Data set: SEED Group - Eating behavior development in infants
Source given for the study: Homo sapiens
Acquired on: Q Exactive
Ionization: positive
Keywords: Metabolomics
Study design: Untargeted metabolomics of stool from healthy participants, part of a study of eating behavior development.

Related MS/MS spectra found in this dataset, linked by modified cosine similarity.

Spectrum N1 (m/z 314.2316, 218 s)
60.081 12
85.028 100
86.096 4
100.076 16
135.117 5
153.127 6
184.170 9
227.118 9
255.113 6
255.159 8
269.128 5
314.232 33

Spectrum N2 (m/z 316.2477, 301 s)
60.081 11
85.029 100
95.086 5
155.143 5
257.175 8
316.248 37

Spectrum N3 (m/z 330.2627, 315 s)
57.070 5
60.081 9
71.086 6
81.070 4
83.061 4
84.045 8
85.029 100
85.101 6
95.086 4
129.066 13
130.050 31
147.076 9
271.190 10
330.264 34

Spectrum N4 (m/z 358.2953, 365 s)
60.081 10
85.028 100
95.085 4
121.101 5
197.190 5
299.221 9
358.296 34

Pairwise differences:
N4 - N2: 42.048 (+C3H6)
N2 - N1: 2.016 (+H2)
N4 - N3: 28.033 (+C2H4)

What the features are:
N2: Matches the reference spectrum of CAR 10:0: C17H33NO4, ion [M+H]+. Compound class: acylcarnitine.
N4: Level 3: CAR 13:0 | C20H39NO4 | [M+H]+.
N1: Level 3: CAR 10:1 | C17H31NO4 | [M+H]+.
N3: acylcarnitine; CAR 11:0; C18H35NO4; [M+H]+.
